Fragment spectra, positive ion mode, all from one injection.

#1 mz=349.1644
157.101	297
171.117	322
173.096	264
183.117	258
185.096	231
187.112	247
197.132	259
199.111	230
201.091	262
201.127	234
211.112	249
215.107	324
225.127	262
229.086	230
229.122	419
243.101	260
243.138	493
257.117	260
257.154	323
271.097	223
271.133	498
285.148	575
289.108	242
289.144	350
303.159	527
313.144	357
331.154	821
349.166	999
Fragments: 331.154 C19H23O5+, 303.159 C18H23O4+, 285.148 C18H21O3+, 271.133 C17H19O3+. Ion formula C19H25O6+; adduct and structure open. Estimated probability 1.00. tR 68 s.

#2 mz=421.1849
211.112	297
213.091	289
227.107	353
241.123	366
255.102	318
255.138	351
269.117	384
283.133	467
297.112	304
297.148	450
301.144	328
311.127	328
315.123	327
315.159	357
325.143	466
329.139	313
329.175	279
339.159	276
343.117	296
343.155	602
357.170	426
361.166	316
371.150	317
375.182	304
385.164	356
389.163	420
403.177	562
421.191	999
Main product ions: 343.155 C20H23O5+, 283.133 C18H19O3+. Ion formula C22H29O8+; adduct and structure open. Estimated probability 1.00. tR 63 s.

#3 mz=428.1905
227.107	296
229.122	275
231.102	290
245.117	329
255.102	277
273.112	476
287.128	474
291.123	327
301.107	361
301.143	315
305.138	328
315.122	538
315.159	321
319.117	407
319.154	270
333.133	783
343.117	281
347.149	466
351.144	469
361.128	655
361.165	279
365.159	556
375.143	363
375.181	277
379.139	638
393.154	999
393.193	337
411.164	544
Likely formula C20H26O9 ([M+NH4]+, ion C20H30NO9+). Estimated probability 0.95. tR 64 s.

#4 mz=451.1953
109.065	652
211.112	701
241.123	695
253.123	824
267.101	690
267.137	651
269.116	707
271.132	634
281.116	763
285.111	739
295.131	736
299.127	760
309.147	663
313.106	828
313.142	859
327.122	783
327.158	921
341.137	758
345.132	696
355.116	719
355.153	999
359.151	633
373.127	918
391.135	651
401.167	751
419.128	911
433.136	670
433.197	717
Fragment formulas: 373.127 C20H21O7+, 355.153 C21H23O5+, 327.158 C20H23O4+, 313.142 C19H21O4+, 299.127 C18H19O4+, 253.123 C17H17O2+. Ion formula C23H31O9+; adduct and structure open. Estimated probability 0.97. tR 59 s.

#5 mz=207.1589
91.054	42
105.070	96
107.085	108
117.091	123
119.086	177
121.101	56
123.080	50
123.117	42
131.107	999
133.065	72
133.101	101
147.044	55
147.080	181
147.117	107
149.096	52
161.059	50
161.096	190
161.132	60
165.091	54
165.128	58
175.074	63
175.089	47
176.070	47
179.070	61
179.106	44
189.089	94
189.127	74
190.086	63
Fragments: 131.107 C7H15O2+, 119.086 C9H11+. Likely formula C10H22O4 ([M+H]+, ion C10H23O4+). Estimated probability 0.97. tR 56 s.

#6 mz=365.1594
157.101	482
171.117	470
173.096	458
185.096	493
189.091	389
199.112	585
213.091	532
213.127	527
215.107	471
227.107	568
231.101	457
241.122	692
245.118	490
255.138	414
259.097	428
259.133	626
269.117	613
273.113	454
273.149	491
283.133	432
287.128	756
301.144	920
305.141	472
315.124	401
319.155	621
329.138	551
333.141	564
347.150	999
Unassigned. tR 55 s.

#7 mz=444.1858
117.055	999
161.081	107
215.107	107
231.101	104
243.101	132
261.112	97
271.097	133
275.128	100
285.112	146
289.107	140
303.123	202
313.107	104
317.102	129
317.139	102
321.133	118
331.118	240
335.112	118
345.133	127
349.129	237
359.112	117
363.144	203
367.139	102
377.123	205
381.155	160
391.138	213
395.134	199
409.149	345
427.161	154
Assigned ions: 409.149 C20H25O9+, 391.138 C20H23O8+, 377.123 C19H21O8+, 349.129 C18H21O7+, 331.118 C18H19O6+, 117.055 C5H9O3+. Likely formula C20H26O10 ([M+NH4]+, ion C20H30NO10+). Estimated probability 0.98. tR 53 s.

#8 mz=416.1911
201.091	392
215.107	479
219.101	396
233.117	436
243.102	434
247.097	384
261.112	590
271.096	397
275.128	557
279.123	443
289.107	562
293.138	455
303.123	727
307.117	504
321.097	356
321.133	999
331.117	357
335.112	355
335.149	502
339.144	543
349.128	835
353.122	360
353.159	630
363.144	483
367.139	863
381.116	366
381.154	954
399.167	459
Likely formula C19H26O9 ([M+NH4]+, ion C19H30NO9+). Estimated probability 0.96. tR 62 s.

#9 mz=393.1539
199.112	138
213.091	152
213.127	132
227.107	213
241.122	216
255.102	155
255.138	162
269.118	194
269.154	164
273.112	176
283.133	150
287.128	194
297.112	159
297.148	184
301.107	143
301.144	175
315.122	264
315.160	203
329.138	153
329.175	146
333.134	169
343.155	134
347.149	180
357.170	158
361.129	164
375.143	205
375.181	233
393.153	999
Assigned ions: 315.122 C18H19O5+, 241.122 C16H17O2+, 227.107 C15H15O2+. Ion formula C20H25O8+; adduct and structure open. Estimated probability 0.97. Co-elutes with scan 3, which gives this ion as a fragment: possibly formed in the source. tR 66 s.

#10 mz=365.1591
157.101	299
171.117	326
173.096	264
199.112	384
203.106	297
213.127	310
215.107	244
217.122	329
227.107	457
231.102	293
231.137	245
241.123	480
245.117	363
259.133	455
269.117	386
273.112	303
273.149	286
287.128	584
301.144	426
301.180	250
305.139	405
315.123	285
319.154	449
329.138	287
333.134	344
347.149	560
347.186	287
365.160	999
Assigned ions: 347.149 C19H23O6+, 287.128 C17H19O4+. Ion formula C19H25O7+; adduct and structure open. Estimated probability 1.00. tR 68 s.

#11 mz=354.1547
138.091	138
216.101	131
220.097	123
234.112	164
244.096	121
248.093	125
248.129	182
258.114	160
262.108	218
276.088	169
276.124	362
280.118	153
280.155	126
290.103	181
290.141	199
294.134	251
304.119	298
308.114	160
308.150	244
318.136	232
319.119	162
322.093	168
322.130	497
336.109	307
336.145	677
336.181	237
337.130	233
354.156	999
Ion formula C17H24NO7+; adduct and structure open. Estimated probability 0.99. tR 51 s.

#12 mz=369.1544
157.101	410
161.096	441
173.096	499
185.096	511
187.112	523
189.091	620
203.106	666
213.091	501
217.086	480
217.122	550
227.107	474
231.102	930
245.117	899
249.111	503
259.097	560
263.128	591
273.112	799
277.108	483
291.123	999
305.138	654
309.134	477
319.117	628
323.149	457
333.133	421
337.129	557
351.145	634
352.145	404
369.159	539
Unknown. tR 63 s.

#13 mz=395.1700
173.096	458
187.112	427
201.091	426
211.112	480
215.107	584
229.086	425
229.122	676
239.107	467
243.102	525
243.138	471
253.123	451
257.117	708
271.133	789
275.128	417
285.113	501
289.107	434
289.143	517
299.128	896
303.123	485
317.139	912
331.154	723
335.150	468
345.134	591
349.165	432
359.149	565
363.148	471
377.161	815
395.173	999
Not annotated. tR 59 s.

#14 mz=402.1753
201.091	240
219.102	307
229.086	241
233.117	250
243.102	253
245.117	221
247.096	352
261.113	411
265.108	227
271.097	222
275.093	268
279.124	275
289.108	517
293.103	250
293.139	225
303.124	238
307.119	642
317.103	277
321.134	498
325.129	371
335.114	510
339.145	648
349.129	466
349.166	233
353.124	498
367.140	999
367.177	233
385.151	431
Main product ions: 367.140 C18H23O8+, 339.145 C17H23O7+. Ion formula C18H28NO9+; adduct and structure open. Estimated probability 1.00. tR 55 s.

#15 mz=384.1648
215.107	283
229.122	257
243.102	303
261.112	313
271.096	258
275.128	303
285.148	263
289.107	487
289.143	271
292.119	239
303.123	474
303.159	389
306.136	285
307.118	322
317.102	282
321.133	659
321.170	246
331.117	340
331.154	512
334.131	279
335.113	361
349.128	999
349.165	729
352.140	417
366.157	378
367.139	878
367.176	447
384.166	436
Assigned ions: 367.139 C18H23O8+, 349.128 C18H21O7+, 321.133 C17H21O6+, 289.107 C16H17O5+. Ion formula C18H26NO8+; adduct and structure open. Estimated probability 1.00. tR 56 s.

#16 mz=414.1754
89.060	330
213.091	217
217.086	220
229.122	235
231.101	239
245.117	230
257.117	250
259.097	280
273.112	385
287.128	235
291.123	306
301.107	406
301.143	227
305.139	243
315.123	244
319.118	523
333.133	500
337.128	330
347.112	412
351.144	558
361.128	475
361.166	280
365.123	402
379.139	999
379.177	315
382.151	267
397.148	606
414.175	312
Main product ions: 397.148 C19H25O9+, 379.139 C19H23O8+. Ion formula C19H28NO9+; adduct and structure open. Estimated probability 1.00. tR 54 s.

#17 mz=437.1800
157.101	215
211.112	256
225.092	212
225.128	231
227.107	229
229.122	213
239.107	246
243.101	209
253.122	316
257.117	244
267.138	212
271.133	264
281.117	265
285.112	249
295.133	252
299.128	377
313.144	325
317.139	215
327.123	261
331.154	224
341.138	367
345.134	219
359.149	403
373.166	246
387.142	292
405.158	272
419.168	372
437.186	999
Not annotated. tR 64 s.

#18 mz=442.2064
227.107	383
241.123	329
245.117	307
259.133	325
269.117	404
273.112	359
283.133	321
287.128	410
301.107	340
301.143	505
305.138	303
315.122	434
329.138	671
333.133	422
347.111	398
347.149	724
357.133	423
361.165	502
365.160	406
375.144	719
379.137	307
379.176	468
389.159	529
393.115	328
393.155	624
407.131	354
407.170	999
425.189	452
Fragment formulas: 407.170 C21H27O8+, 375.144 C20H23O7+, 347.149 C19H23O6+. Likely formula C21H28O9 ([M+NH4]+, ion C21H32NO9+). Estimated probability 0.96. tR 63 s.

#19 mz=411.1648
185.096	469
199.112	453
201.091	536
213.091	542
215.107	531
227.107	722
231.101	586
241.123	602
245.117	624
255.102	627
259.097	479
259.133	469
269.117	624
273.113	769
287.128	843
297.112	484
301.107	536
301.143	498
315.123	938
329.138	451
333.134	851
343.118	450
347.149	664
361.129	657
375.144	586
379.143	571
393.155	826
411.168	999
Not annotated. tR 55 s.

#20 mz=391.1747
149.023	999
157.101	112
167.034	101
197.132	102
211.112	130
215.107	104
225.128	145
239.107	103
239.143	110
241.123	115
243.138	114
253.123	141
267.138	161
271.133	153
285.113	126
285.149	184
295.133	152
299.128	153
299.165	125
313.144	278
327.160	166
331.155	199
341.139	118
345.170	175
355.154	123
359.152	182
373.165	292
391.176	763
Assigned ions: 373.165 C21H25O6+, 331.155 C19H23O5+, 313.144 C19H21O4+, 149.023 C8H5O3+. Ion formula C21H27O7+; adduct and structure open. Estimated probability 1.00. tR 68 s.

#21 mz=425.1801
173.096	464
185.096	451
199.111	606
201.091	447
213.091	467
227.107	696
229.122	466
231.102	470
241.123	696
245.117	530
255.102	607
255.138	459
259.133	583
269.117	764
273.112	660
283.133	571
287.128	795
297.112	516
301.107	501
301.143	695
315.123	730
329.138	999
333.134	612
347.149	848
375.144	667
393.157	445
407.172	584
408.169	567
Likely formula C21H28O9 ([M+H]+, ion C21H29O9+). Estimated probability 0.97. tR 66 s.

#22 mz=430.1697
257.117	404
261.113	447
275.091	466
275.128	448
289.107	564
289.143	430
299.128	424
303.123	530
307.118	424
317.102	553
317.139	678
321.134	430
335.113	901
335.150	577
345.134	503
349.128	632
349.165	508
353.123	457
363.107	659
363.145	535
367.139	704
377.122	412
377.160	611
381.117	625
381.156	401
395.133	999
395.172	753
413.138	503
Main product ions: 395.133 C19H23O9+, 367.139 C18H23O8+, 363.107 C18H19O8+, 349.128 C18H21O7+, 335.113 C17H19O7+, 317.139 C18H21O5+. Likely formula C19H24O10 ([M+NH4]+, ion C19H28NO10+). Estimated probability 0.96. tR 56 s.

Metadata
Source given for the study: environmental samples
Acquired on: Q Exactive
Preparation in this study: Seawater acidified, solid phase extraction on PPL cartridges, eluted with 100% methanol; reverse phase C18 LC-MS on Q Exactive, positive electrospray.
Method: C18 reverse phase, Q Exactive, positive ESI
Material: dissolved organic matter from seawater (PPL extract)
Extract: solid phase extraction (PPL), methanol
Title: Lab ETNP 2017 and 2018
Keywords: DOM, marine metabolomes
Accession: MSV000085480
